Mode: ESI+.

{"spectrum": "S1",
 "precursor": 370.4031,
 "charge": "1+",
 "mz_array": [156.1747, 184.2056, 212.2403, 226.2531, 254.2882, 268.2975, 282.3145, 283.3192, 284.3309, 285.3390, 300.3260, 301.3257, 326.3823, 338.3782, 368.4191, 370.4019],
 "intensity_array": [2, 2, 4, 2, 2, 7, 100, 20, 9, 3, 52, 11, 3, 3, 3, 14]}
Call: Ion formula C24H52NO+; adduct and structure open. Likely class: Organonitrogen compounds. Estimated probability 0.99. RT = 683 s.
Assigned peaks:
  282.3145: C19H40N+ (loss of C5H12O)
  284.3309: C19H42N+ (loss of C5H10O)
  300.3260: C19H42NO+ (loss of C5H10)
  370.4019: C24H52NO+ (precursor)

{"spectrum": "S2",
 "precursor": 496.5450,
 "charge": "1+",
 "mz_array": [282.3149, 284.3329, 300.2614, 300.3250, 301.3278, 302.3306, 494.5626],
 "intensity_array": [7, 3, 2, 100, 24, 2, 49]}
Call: Ion formula C33H70NO+; adduct and structure open. Estimated probability 1.00. RT = 689 s.
Assigned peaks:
  282.3149: C19H40N+
  300.3250: C19H42NO+ (loss of C14H28)

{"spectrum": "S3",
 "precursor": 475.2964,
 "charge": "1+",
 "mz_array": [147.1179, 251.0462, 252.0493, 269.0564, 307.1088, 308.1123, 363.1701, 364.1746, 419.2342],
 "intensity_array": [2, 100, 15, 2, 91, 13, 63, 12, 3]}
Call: C28H44O4P+; most likely C28H43O4P as [M+H]+. No structure assigned. Estimated probability 0.90. RT = 423 s.
Assigned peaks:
  251.0462: C12H12O4P+
  307.1088: C16H20O4P+ (loss of C12H24)
Possible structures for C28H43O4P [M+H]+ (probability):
  bis(2,4-ditert-butylphenyl) hydrogen phosphate, CC(C)(C)c1ccc(OP(=O)(O)Oc2ccc(C(C)(C)C)cc2C(C)(C)C)c(C(C)(C)C)c1: 30%
  bis(2,6-ditert-butylphenyl) hydrogen phosphate, CC(C)(C)c1cccc(C(C)(C)C)c1OP(=O)(O)Oc1c(C(C)(C)C)cccc1C(C)(C)C: 7%
  CC(C)(C)CC(C)(C)c1ccc(OP(=O)(O)Oc2ccc(C(C)(C)CC(C)(C)C)cc2)cc1: 4%
  bis(3,5-ditert-butylphenyl) hydrogen phosphate, CC(C)(C)c1cc(OP(=O)(O)Oc2cc(C(C)(C)C)cc(C(C)(C)C)c2)cc(C(C)(C)C)c1: 3%
  other: 56%

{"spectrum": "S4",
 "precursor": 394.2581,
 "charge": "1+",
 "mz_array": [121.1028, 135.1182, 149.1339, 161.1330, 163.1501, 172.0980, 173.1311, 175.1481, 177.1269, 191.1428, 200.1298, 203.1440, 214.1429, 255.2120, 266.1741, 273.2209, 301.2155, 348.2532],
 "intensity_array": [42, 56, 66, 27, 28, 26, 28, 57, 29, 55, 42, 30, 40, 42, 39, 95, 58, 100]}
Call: C22H36NO5+; most likely C22H35NO5 as [M+H]+. No structure assigned. Estimated probability 0.97. RT = 293 s.
Assigned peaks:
  161.1330: C12H17+
  172.0980: C8H14NO3+
  175.1481: C13H19+
  177.1269: C12H17O+
  191.1428: C13H19O+
  203.1440: C14H19O+ (loss of C8H17NO4)
  214.1429: C11H20NO3+ (loss of C11H16O2)
  255.2120: C19H27+ (loss of C3H9NO5)
  266.1741: C15H24NO3+ (loss of C7H12O2)
  273.2209: C19H29O+ (loss of C3H7NO4)
  301.2155: C20H29O2+ (loss of C2H7NO3)
  348.2532: C21H34NO3+ (loss of CH2O2)

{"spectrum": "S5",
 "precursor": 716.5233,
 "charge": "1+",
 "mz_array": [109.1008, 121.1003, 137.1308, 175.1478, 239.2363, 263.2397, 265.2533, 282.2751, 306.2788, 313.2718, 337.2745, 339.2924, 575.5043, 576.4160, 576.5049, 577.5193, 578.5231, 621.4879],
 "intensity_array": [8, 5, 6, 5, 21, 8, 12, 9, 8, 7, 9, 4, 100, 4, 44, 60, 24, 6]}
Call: [M+H]+ of PE 34:2, C39H74NO8P (rule-based lipid annotation). Sum composition; the individual chains are not resolved. RT = 501 s.
Assigned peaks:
  109.1008: C8H13+
  175.1478: C13H19+
  239.2363: C16H31O+
  265.2533: C18H33O+
  306.2788: C20H36NO+
  337.2745: C21H37O3+
  575.5043: C37H67O4+ (loss of C2H8NO4P)
  577.5193: C37H69O4+ (loss of C2H6NO4P)
  621.4879: C34H70O7P+ (loss of C5H5NO)

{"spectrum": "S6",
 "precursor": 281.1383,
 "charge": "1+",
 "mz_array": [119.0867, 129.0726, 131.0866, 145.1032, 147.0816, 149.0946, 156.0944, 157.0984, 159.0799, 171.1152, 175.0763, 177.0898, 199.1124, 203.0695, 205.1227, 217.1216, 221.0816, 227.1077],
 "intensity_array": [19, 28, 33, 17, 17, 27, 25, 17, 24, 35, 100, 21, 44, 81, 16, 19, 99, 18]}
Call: Level 3: related to the [M+H]+ ion of Hydroheptilidic-acid, CC(C)C1CCC2(O)COC(=O)C2C1C=C(CO)C(=O)O, with -H2O (-18.0106 Da). Ion formula C15H21O5+. Reads as water lost: an anhydro form, or an in-source dehydration ion of the same compound. The formula is firmer than the structure. RT = 190 s.
Assigned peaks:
  119.0867: C9H11+ (loss of C6H10O5)
  131.0866: C10H11+ (loss of C5H10O5)
  147.0816: C10H11O+ (loss of C5H10O4)
  156.0944: C12H12+•
  159.0799: C11H11O+ (loss of C4H10O4)
  175.0763: C11H11O2+ (loss of C4H10O3)
  199.1124: C14H15O+ (loss of CH6O4)
  203.0695: C12H11O3+ (loss of C3H10O2)
  205.1227: C13H17O2+ (loss of C2H4O3)
  217.1216: C14H17O2+ (loss of CH2O2 + H2O)
  221.0816: C12H13O4+ (loss of C3H8O)
  227.1077: C15H15O2+ (loss of 3 H2O)

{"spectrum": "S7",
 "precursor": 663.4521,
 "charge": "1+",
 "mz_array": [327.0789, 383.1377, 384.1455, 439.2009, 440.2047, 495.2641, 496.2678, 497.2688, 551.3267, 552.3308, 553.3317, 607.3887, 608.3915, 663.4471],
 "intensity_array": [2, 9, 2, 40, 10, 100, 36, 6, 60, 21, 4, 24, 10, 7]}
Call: Tris(2,4-di-tert-butylphenyl)phosphate, C42H63O4P, [M+H]+, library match (level 2). SMILES CC(C)(C)c1ccc(OP(=O)(Oc2ccc(C(C)(C)C)cc2C(C)(C)C)Oc2ccc(C(C)(C)C)cc2C(C)(C)C)c(C(C)(C)C)c1. RT = 613 s.
Assigned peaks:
  327.0789: C18H16O4P+
  495.2641: C30H40O4P+ (loss of C12H24)
  551.3267: C34H48O4P+ (loss of C8H16)
  607.3887: C38H56O4P+ (loss of C4H8)
  663.4471: C42H64O4P+ (precursor)

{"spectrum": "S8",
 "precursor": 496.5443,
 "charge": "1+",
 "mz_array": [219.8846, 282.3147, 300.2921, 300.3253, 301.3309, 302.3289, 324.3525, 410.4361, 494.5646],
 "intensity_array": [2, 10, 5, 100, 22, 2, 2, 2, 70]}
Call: Ion formula C33H70NO+; adduct and structure open. Estimated probability 1.00. RT = 653 s.
Assigned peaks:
  282.3147: C19H40N+
  300.3253: C19H42NO+ (loss of C14H28)

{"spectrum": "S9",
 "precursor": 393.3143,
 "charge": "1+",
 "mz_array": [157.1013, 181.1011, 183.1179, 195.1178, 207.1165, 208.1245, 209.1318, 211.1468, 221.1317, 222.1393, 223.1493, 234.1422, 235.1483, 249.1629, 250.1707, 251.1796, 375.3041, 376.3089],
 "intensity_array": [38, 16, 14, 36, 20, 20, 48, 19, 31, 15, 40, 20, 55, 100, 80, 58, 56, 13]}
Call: Best ion formula, uncertain: C28H41O+. Estimated probability 0.86. RT = 477 s.
Assigned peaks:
  157.1013: C12H13+
  181.1011: C14H13+
  183.1179: C14H15+
  195.1178: C15H15+ (loss of C13H26O)
  207.1165: C16H15+ (loss of C12H26O)
  208.1245: C16H16+•
  209.1318: C16H17+ (loss of C12H24O)
  221.1317: C17H17+ (loss of C11H24O)
  223.1493: C17H19+ (loss of C11H22O)
  235.1483: C18H19+ (loss of C10H22O)
  249.1629: C19H21+ (loss of C9H20O)
  250.1707: C19H22+•
  251.1796: C19H23+ (loss of C9H18O)
  375.3041: C28H39+ (loss of H2O)

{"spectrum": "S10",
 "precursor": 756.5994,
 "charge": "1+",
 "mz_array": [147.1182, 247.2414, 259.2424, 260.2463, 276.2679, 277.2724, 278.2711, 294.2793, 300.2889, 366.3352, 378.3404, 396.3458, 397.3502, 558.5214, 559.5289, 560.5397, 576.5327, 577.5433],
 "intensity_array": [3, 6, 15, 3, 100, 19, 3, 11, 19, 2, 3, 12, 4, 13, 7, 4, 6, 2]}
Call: C43H82NO9+; most likely C43H81NO9 as [M+H]+. No structure assigned. Likely class: Sphingolipids. Estimated probability 1.00. RT = 556 s.
Assigned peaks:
  247.2414: C18H31+
  259.2424: C19H31+
  276.2679: C19H34N+
  294.2793: C19H36NO+
  300.2889: C18H38NO2+
  396.3458: C24H46NO3+
  559.5289: C34H71O5+ (loss of C9H11NO4)
  560.5397: C37H70NO2+ (loss of C6H12O7)

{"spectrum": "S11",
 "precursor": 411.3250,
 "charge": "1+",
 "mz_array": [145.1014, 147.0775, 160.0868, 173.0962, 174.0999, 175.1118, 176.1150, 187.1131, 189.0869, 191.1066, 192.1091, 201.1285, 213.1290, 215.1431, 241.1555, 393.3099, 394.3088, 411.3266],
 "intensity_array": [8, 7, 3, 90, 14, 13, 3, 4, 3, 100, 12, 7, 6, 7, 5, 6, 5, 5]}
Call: Ion formula C28H43O2+; adduct and structure open. Estimated probability 1.00. RT = 466 s.
Assigned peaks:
  145.1014: C11H13+
  173.0962: C12H13O+
  175.1118: C12H15O+
  191.1066: C12H15O2+
  201.1285: C14H17O+
  213.1290: C15H17O+ (loss of C13H26O)
  215.1431: C15H19O+ (loss of C13H24O)
  411.3266: C28H43O2+ (precursor)

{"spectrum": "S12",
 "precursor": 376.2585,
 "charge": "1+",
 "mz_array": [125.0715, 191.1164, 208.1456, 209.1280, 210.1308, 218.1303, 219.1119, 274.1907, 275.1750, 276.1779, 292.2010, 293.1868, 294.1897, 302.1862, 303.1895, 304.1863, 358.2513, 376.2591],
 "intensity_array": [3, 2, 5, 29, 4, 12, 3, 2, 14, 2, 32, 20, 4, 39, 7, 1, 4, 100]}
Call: Ion formula C21H34N3O3+; adduct and structure open. Likely class: Benzene and substituted derivatives. Estimated probability 0.94. RT = 313 s.
Assigned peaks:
  125.0715: C6H9N2O+
  208.1456: C11H18N3O+ (loss of C10H16O2)
  209.1280: C11H17N2O2+ (loss of C10H17NO)
  274.1907: C16H24N3O+ (loss of C5H10O2)
  275.1750: C16H23N2O2+ (loss of C5H11NO)
  292.2010: C16H26N3O2+ (loss of C5H8O)
  293.1868: C16H25N2O3+ (loss of C5H9N)
  302.1862: C17H24N3O2+ (loss of C4H10O)
  358.2513: C21H32N3O2+ (loss of H2O)
  376.2591: C21H34N3O3+ (precursor)

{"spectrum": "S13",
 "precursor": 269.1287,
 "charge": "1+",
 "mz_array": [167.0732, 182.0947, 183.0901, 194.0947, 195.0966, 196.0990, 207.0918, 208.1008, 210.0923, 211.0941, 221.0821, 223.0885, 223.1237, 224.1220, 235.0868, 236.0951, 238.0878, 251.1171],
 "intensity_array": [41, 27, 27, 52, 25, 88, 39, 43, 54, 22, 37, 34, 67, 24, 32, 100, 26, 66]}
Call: C16H17N2O2+; most likely C16H16N2O2 as [M+H]+. No structure assigned. Estimated probability 0.96. RT = 166 s.
Assigned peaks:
  167.0732: C12H9N+•
  196.0990: C13H12N2+•
  207.0918: C14H11N2+ (loss of C2H6O2)
  208.1008: C14H12N2+•
  210.0923: C14H12NO+ (loss of C2H5NO)
  223.1237: C15H15N2+ (loss of CH2O2)
  235.0868: C15H11N2O+ (loss of CH6O)
  236.0951: C15H12N2O+•
  238.0878: C15H12NO2+ (loss of CH5N)
  251.1171: C16H15N2O+ (loss of H2O)
Possible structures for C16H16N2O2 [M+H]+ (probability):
  Rugulovasine B, CNC1Cc2c[nH]c3cccc(c23)C12C=C(C)C(=O)O2: 29%
  CC1=CC2(O)c3cccc4[nH]cc(c34)CC2N(C)C1=O: 8%
  other: 63%

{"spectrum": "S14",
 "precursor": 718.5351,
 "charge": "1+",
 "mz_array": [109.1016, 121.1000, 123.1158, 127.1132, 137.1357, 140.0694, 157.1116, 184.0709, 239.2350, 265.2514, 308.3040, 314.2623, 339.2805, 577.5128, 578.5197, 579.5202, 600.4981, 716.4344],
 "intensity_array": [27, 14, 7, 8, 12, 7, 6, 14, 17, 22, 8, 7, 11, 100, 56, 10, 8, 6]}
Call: Ion formula C39H77NO8P+; adduct and structure open. Estimated probability 1.00. RT = 457 s.
Assigned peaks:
  109.1016: C8H13+
  600.4981: C38H66NO4+ (loss of CH11O4P)

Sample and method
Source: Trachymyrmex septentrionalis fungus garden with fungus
Mass spectrometer: maXis
Study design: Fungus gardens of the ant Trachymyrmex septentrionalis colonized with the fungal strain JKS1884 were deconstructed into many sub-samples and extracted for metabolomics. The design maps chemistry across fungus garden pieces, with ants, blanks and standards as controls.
Run details: extract: dichloromethane-methanol 2:1; strain: JKS1884; material: fungus garden; method: C18 reverse phase, ESI positive, maXis Q-TOF
Study: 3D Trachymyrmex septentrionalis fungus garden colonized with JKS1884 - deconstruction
